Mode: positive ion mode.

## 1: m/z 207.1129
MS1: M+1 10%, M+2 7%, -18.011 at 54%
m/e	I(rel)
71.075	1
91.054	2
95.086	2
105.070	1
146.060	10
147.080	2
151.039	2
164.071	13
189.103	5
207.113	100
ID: C11H15N2O2+; most likely C11H14N2O2 as [M+H]+. No structure assigned. Retention 0.4 min. CE 40.
Fragment ions: m/z 207.113 C11H15N2O2+ precursor | m/z 189.103 C11H13N2O+ (H2O lost) | m/z 164.071 C9H10NO2+ (C2H5N lost) | m/z 146.060 C9H8NO+ (C2H7NO lost) | m/z 105.070 C8H9+ (C3H6N2O2 lost) | m/z 95.086 C7H11+ (C4H4N2O2 lost) | m/z 91.054 C7H7+ (C4H8N2O2 lost)

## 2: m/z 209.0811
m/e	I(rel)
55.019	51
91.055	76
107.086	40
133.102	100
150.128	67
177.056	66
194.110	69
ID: Ion formula C11H13O4+; adduct and structure open. Retention 0.3 min. CE 40.
Ranked candidates for C11H12O4 [M+H]+: Sinapaldehyde, COc1cc(C=CC=O)cc(OC)c1O (0.06) | Methyl ferulate, COC(=O)C=Cc1ccc(O)c(OC)c1 (0.05) | not listed (0.89)
Fragment ions: m/z 107.086 C8H11+ (C3H2O4 lost) | m/z 91.055 C7H7+ (C4H6O4 lost) | m/z 55.019 C3H3O+ (C8H10O3 lost)

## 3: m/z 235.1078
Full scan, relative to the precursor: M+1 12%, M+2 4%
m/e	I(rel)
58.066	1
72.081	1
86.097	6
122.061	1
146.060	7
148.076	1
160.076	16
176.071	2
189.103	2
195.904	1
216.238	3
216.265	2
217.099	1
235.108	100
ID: C12H15N2O3+; most likely C12H14N2O3 as [M+H]+. No structure assigned. Retention 0.2 min. CE 40.
Ranked candidates for C12H14N2O3 [M+H]+: O=C(CO)NCCc1c[nH]c2ccc(O)cc12 (in silico) (0.05) | O=C(O)N1CC2CC(C1)c1cccc(=O)n1C2 (in silico) (0.03) | O=C(O)C1NCC2CC1Cn1c2cccc1=O (in silico) (0.03) | not listed (0.89)
Fragment ions: m/z 235.108 C12H15N2O3+ precursor | m/z 189.103 C11H13N2O+ (CH2O2 lost) | m/z 176.071 C10H10NO2+ (C2H5NO lost) | m/z 160.076 C10H10NO+ (C2H5NO2 lost) | m/z 148.076 C9H10NO+ (C3H5NO2 lost) | m/z 146.060 C9H8NO+ (C3H7NO2 lost) | m/z 72.081 C4H10N+ (C8H5NO3 lost) | m/z 58.066 C3H8N+ (C9H7NO3 lost)

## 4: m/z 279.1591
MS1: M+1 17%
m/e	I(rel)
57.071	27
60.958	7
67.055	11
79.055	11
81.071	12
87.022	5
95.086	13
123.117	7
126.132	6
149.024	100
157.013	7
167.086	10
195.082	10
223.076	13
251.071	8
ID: Ion formula C16H23O4+; adduct and structure open. Retention 0.2 min. CE 40.
Ranked candidates for C16H22O4 [M+H]+: Dibutyl phthalate, CCCCOC(=O)c1ccccc1C(=O)OCCCC (0.30) | Diisobutyl phthalate, CC(C)COC(=O)c1ccccc1C(=O)OCC(C)C (0.13) | not listed (0.57)
Fragment ions: m/z 167.086 C13H11+ (C3H12O4 lost) | m/z 149.024 C8H5O3+ (C8H18O lost) | m/z 123.117 C9H15+ (C7H8O4 lost) | m/z 95.086 C7H11+ (C9H12O4 lost) | m/z 81.071 C6H9+ (C10H14O4 lost) | m/z 79.055 C6H7+ | m/z 67.055 C5H7+ | m/z 57.071 C4H9+

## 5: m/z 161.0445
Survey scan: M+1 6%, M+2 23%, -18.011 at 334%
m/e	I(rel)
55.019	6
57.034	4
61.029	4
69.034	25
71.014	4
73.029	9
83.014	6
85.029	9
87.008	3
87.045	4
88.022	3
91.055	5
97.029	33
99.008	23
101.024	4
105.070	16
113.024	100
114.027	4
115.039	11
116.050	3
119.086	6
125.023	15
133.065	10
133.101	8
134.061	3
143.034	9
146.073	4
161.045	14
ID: Ion formula C6H9O5+; adduct and structure open. Retention 0.4 min. CE 40.
Fragment ions: m/z 161.045 C6H9O5+ precursor | m/z 143.034 C6H7O4+ (H2O lost) | m/z 125.023 C6H5O3+ (2 H2O lost) | m/z 115.039 C5H7O3+ (CH2O2 lost) | m/z 113.024 C5H5O3+ (CH4O2 lost) | m/z 99.008 C4H3O3+ (C2H6O2 lost) | m/z 97.029 C5H5O2+ (CH2O2 + H2O lost) | m/z 85.029 C4H5O2+ (C2H4O3 lost) | m/z 83.014 C4H3O2+ (C2H6O3 lost) | m/z 73.029 C3H5O2+ (C3H4O3 lost) | m/z 69.034 C4H5O+ (C2H4O4 lost) | m/z 61.029 C2H5O2+ (C4H4O3 lost) | m/z 57.034 C3H5O+ (C3H4O4 lost) | m/z 55.019 C3H3O+ (C3H6O4 lost)

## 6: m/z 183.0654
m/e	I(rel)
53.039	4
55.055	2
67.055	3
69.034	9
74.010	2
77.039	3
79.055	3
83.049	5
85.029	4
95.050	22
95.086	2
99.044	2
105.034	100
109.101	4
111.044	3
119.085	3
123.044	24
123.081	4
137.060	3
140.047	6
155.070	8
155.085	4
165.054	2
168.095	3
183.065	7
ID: C9H11O4+; most likely C9H10O4 as [M+H]+. No structure assigned. Retention 0.3 min. CE 40.
Fragment ions: m/z 183.065 C9H11O4+ precursor | m/z 155.070 C8H11O3+ (CO lost) | m/z 123.044 C7H7O2+ (C2H4O2 lost) | m/z 105.034 C7H5O+ (C2H6O3 lost) | m/z 95.050 C6H7O+ (C3H4O3 lost) | m/z 85.029 C4H5O2+ (C5H6O2 lost) | m/z 83.049 C5H7O+ (C4H4O3 lost) | m/z 69.034 C4H5O+ (C5H6O3 lost)

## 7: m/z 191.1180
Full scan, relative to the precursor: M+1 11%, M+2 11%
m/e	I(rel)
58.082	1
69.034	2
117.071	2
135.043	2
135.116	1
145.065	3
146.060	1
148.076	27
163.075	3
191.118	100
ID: Ion formula C11H15N2O+; adduct and structure open. Possibly formed in the source. Retention 0.2 min. CE 40.
Fragment ions: m/z 191.118 C11H15N2O+ precursor | m/z 148.076 C9H10NO+ (C2H5N lost) | m/z 146.060 C9H8NO+ (C2H7N lost) | m/z 145.065 C10H9O+ (CH6N2 lost) | m/z 117.071 C9H9+ (C2H6N2O lost) | m/z 69.034 C4H5O+ (C7H10N2 lost)

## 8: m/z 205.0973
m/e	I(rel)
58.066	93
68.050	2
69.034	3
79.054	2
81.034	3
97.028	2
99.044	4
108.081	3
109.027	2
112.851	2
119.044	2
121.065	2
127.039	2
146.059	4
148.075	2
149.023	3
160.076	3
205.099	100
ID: Ion formula C11H13N2O2+; adduct and structure open. Retention 0.2 min. CE 40.
Fragment ions: m/z 205.099 C11H13N2O2+ precursor | m/z 99.044 C5H7O2+ (C6H6N2 lost) | m/z 58.066 C3H8N+ (C8H5NO2 lost)

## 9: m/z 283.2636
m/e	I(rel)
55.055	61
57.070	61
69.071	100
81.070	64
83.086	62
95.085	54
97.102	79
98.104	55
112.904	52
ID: Ion formula C18H35O2+; adduct and structure open. Likely class: Fatty Acyls. Retention 0.3 min. CE 40.
Ranked candidates for C18H34O2 [M+H]+: 8E-Hexadecenyl acetate, CCCCCCCC=CCCCCCCCOC(C)=O (0.21) | not listed (0.79)
Fragment ions: m/z 97.102 C7H13+ (C11H22O2 lost) | m/z 95.085 C7H11+ (C11H24O2 lost) | m/z 83.086 C6H11+ | m/z 81.070 C6H9+ | m/z 69.071 C5H9+ | m/z 57.070 C4H9+ | m/z 55.055 C4H7+

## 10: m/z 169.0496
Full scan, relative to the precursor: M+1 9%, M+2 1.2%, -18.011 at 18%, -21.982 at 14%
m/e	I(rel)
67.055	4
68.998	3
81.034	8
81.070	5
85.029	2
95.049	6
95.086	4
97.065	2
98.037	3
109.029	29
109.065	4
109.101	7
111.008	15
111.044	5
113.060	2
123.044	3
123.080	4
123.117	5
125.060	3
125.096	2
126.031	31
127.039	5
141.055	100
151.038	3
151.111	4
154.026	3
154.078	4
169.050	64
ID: C8H9O4+; most likely C8H8O4 as [M+H]+. No structure assigned. Retention 0.4 min. CE 40.
Ranked candidates for C8H8O4 [M+H]+: 2,6-Dimethoxyquinone, COC1=CC(=O)C=C(OC)C1=O (0.30) | 2,5-Dimethoxy-1,4-benzoquinone, COC1=CC(=O)C(OC)=CC1=O (0.17) | 4,5-dimethoxycyclohexa-3,5-diene-1,2-dione, COC1=CC(=O)C(=O)C=C1OC (0.09) | 3,5-dimethoxycyclohexa-3,5-diene-1,2-dione, COC1=CC(=O)C(=O)C(OC)=C1 (0.05) | not listed (0.39)
Fragment ions: m/z 169.050 C8H9O4+ precursor | m/z 141.055 C7H9O3+ (CO lost) | m/z 127.039 C6H7O3+ (C2H2O lost) | m/z 126.031 C6H6O3+• | m/z 111.044 C6H7O2+ (C2H2O2 lost) | m/z 111.008 C5H3O3+ (C3H6O lost) | m/z 109.029 C6H5O2+ (C2H4O2 lost) | m/z 95.049 C6H7O+ (C2H2O3 lost) | m/z 81.070 C6H9+ (C2O4 lost) | m/z 81.034 C5H5O+ (C3H4O3 lost) | m/z 67.055 C5H7+ (C3H2O4 lost)

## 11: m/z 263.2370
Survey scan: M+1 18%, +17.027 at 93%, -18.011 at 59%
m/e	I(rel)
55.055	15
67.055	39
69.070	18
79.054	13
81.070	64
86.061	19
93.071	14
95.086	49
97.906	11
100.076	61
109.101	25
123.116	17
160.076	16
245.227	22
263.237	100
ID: Ion formula C18H31O+; adduct and structure open. Retention 0.2 min. CE 40.
Fragment ions: m/z 263.237 C18H31O+ precursor | m/z 245.227 C18H29+ (H2O lost) | m/z 123.116 C9H15+ (C9H16O lost) | m/z 109.101 C8H13+ (C10H18O lost) | m/z 95.086 C7H11+ (C11H20O lost) | m/z 93.071 C7H9+ (C11H22O lost) | m/z 81.070 C6H9+ (C12H22O lost) | m/z 79.054 C6H7+ (C12H24O lost) | m/z 69.070 C5H9+ (C13H22O lost) | m/z 67.055 C5H7+ (C13H24O lost) | m/z 55.055 C4H7+

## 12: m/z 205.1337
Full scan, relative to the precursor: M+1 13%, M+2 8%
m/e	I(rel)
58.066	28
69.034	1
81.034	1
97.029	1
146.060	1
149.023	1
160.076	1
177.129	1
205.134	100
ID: C12H17N2O+; most likely C12H16N2O as [M+H]+. No structure assigned. Retention 0.2 min. CE 40.
Ranked candidates for C12H16N2O [M+H]+: N-Methylcytisine, CN1CC2CC(C1)c1cccc(=O)n1C2 (0.48) | not listed (0.52)
Fragment ions: m/z 205.134 C12H17N2O+ precursor | m/z 160.076 C10H10NO+ (C2H7N lost) | m/z 146.060 C9H8NO+ (C3H9N lost) | m/z 58.066 C3H8N+ (C9H9NO lost)

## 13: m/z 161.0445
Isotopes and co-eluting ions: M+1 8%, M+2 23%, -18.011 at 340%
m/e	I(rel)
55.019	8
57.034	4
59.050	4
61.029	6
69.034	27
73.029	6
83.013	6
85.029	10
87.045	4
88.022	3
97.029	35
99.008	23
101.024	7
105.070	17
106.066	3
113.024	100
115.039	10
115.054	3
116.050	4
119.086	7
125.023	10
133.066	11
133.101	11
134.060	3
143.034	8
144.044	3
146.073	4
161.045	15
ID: Ion formula C6H9O5+; adduct and structure open. Retention 0.2 min. CE 40.
Ranked candidates: Glucono-1,5-lactone, O=C1OC(CO)C(O)C(O)C1O as [M+H-H2O]+ (0.23) | ribo-Hexos-3-ulose, O=CC(O)C(=O)C(O)C(O)CO as [M+H-H2O]+ (0.11) | 3-dehydrolevoglucosan, O=C1C(O)C2COC(O2)C1O as [M+H]+ (0.09) | Gluconic acid, O=C(O)C(O)C(O)C(O)C(O)CO as [M+H-2H2O]+ (0.05) | not listed (0.52)
Fragment ions: m/z 161.045 C6H9O5+ precursor | m/z 143.034 C6H7O4+ (H2O lost) | m/z 125.023 C6H5O3+ (2 H2O lost) | m/z 115.039 C5H7O3+ (CH2O2 lost) | m/z 113.024 C5H5O3+ (CH4O2 lost) | m/z 101.024 C4H5O3+ (C2H4O2 lost) | m/z 99.008 C4H3O3+ (C2H6O2 lost) | m/z 97.029 C5H5O2+ (CH2O2 + H2O lost) | m/z 87.045 C4H7O2+ (C2H2O3 lost) | m/z 85.029 C4H5O2+ (C2H4O3 lost) | m/z 83.013 C4H3O2+ (C2H6O3 lost) | m/z 73.029 C3H5O2+ (C3H4O3 lost) | m/z 69.034 C4H5O+ (C2H4O4 lost) | m/z 61.029 C2H5O2+ (C4H4O3 lost) | m/z 57.034 C3H5O+ (C3H4O4 lost) | m/z 55.019 C3H3O+ (C3H6O4 lost)

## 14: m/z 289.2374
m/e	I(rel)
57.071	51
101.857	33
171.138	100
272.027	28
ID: Ion formula C16H33O4+; adduct and structure open. Retention 0.3 min. CE 40.
Ranked candidates for C16H32O4 [M+H]+: 2-(2-butoxyethoxy)ethyl octanoate, CCCCCCCC(=O)OCCOCCOCCCC (0.30) | 2-(2-butoxyethoxy)ethyl 2-ethyl-4-methylpentanoate, CCCCOCCOCCOC(=O)C(CC)CC(C)C (0.04) | not listed (0.66)
Fragment ions: m/z 171.138 C10H19O2+ (C6H14O2 lost) | m/z 57.071 C4H9+

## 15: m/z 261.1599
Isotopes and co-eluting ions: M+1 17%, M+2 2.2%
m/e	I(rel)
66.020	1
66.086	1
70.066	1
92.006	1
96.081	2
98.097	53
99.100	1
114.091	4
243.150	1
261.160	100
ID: C15H21N2O2+; most likely C15H20N2O2 as [M+H]+. No structure assigned. Retention 0.2 min. CE 40.
Ranked candidates for C15H20N2O2 [M+H]+: Baptifoline, O=c1cccc2n1CC1CC2CN2CCC(O)CC12 (0.10) | O=c1cccc2n1CC1CC2CN2CCCCC12O (0.06) | not listed (0.84)
Fragment ions: m/z 261.160 C15H21N2O2+ precursor | m/z 114.091 C6H12NO+ (C9H9NO lost) | m/z 98.097 C6H12N+ (C9H9NO2 lost)

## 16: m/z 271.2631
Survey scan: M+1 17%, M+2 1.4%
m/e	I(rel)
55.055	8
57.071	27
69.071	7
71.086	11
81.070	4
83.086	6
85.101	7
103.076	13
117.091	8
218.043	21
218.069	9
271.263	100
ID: C17H35O2+; most likely C17H34O2 as [M+H]+. No structure assigned. Likely class: Fatty Acyls. Retention 0.4 min. CE 40.
Fragment ions: m/z 271.263 C17H35O2+ precursor | m/z 117.091 C6H13O2+ (C11H22 lost) | m/z 103.076 C5H11O2+ (C12H24 lost) | m/z 85.101 C6H13+ (C11H22O2 lost) | m/z 83.086 C6H11+ (C11H24O2 lost) | m/z 81.070 C6H9+ (C11H26O2 lost) | m/z 71.086 C5H11+ | m/z 69.071 C5H9+ | m/z 57.071 C4H9+ | m/z 55.055 C4H7+

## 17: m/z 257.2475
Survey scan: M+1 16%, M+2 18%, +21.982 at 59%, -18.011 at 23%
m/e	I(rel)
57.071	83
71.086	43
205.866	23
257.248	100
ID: Ion formula C16H33O2+; adduct and structure open. Retention 0.3 min. CE 40.
Fragment ions: m/z 257.248 C16H33O2+ precursor | m/z 71.086 C5H11+ (C11H22O2 lost) | m/z 57.071 C4H9+

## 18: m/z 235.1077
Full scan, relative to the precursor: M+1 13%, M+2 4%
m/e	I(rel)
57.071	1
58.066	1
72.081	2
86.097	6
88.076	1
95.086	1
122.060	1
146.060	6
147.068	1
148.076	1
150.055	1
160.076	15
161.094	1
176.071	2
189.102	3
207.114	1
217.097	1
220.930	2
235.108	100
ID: C12H15N2O3+; most likely C12H14N2O3 as [M+H]+. No structure assigned. Retention 0.4 min. CE 40.
Ranked candidates for C12H14N2O3 [M+H]+: O=C(CO)NCCc1c[nH]c2ccc(O)cc12 (in silico) (0.05) | O=C(O)N1CC2CC(C1)c1cccc(=O)n1C2 (in silico) (0.03) | O=C(O)C1NCC2CC1Cn1c2cccc1=O (in silico) (0.03) | not listed (0.89)
Fragment ions: m/z 235.108 C12H15N2O3+ precursor | m/z 217.097 C12H13N2O2+ (H2O lost) | m/z 189.102 C11H13N2O+ (CH2O2 lost) | m/z 176.071 C10H10NO2+ (C2H5NO lost) | m/z 160.076 C10H10NO+ (C2H5NO2 lost) | m/z 150.055 C8H8NO2+ (C4H7NO lost) | m/z 148.076 C9H10NO+ (C3H5NO2 lost) | m/z 146.060 C9H8NO+ (C3H7NO2 lost) | m/z 122.060 C7H8NO+ (C5H7NO2 lost) | m/z 95.086 C7H11+ (C5H4N2O3 lost) | m/z 88.076 C4H10NO+ (C8H5NO2 lost) | m/z 72.081 C4H10N+ (C8H5NO3 lost) | m/z 58.066 C3H8N+ (C9H7NO3 lost) | m/z 57.071 C4H9+ (C8H6N2O3 lost)

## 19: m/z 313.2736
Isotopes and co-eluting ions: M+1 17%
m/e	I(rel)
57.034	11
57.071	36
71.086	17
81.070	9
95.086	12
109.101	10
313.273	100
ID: Ion formula C19H37O3+; adduct and structure open. Retention 0.2 min. CE 40.
Fragment ions: m/z 313.273 C19H37O3+ precursor | m/z 109.101 C8H13+ | m/z 95.086 C7H11+ | m/z 81.070 C6H9+ | m/z 71.086 C5H11+ | m/z 57.071 C4H9+ | m/z 57.034 C3H5O+

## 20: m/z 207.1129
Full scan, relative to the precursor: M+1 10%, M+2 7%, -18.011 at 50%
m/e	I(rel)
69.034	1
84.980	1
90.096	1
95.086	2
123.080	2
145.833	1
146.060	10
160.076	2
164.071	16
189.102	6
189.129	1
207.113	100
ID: C11H15N2O2+; most likely C11H14N2O2 as [M+H]+. No structure assigned. Retention 0.2 min. CE 40.
Fragment ions: m/z 207.113 C11H15N2O2+ precursor | m/z 189.102 C11H13N2O+ (H2O lost) | m/z 164.071 C9H10NO2+ (C2H5N lost) | m/z 160.076 C10H10NO+ (CH5NO lost) | m/z 146.060 C9H8NO+ (C2H7NO lost) | m/z 123.080 C8H11O+ (C3H4N2O lost) | m/z 95.086 C7H11+ (C4H4N2O2 lost) | m/z 69.034 C4H5O+ (C7H10N2O lost)

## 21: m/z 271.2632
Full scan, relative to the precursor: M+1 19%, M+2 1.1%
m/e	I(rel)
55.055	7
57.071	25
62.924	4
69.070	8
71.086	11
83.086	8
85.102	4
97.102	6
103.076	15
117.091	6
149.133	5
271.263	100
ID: C17H35O2+; most likely C17H34O2 as [M+H]+. No structure assigned. Retention 0.2 min. CE 40.
Fragment ions: m/z 271.263 C17H35O2+ precursor | m/z 149.133 C11H17+ (C6H18O2 lost) | m/z 117.091 C6H13O2+ (C11H22 lost) | m/z 103.076 C5H11O2+ (C12H24 lost) | m/z 97.102 C7H13+ (C10H22O2 lost) | m/z 85.102 C6H13+ (C11H22O2 lost) | m/z 83.086 C6H11+ (C11H24O2 lost) | m/z 71.086 C5H11+ | m/z 69.070 C5H9+ | m/z 57.071 C4H9+ | m/z 55.055 C4H7+

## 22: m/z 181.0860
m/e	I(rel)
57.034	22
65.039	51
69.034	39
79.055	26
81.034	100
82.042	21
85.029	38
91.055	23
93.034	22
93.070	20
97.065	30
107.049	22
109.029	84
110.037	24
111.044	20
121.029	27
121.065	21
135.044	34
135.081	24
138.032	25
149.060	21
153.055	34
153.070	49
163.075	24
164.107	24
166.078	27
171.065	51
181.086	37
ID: Ion formula C10H13O3+; adduct and structure open. Retention 0.4 min. CE 40.
Fragment ions: m/z 181.086 C10H13O3+ precursor | m/z 163.075 C10H11O2+ (H2O lost) | m/z 153.055 C8H9O3+ (C2H4 lost) | m/z 149.060 C9H9O2+ (CH4O lost) | m/z 138.032 C7H6O3+• | m/z 135.081 C9H11O+ (CH2O2 lost) | m/z 135.044 C8H7O2+ (C2H6O lost) | m/z 121.065 C8H9O+ (C2H4O2 lost) | m/z 121.029 C7H5O2+ (C3H8O lost) | m/z 111.044 C6H7O2+ (C4H6O lost) | m/z 110.037 C6H6O2+• | m/z 109.029 C6H5O2+ (C4H8O lost) | m/z 107.049 C7H7O+ (C3H6O2 lost) | m/z 97.065 C6H9O+ (C4H4O2 lost) | m/z 93.070 C7H9+ (C3H4O3 lost) | m/z 93.034 C6H5O+ (C4H8O2 lost) | m/z 91.055 C7H7+ (C3H6O3 lost) | m/z 85.029 C4H5O2+ (C6H8O lost) | m/z 81.034 C5H5O+ (C5H8O2 lost) | m/z 79.055 C6H7+ (C4H6O3 lost) | m/z 69.034 C4H5O+ (C6H8O2 lost) | m/z 65.039 C5H5+ (C5H8O3 lost) | m/z 57.034 C3H5O+ (C7H8O2 lost)

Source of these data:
Organism or sample type: Triticum aestivum
Mass spectrometer: Thermo Q Exactive HF-X Orbitrap
Method: positive polarity, C18
Strain: Zhoumai 22
Extract: 80% methanol
Material: grain
Run details: sample source: wheat grains; chromatography: Reversed phase; Thermo Hypersil GOLD C18 (100 x 2.1mm, 1.9um)
Title: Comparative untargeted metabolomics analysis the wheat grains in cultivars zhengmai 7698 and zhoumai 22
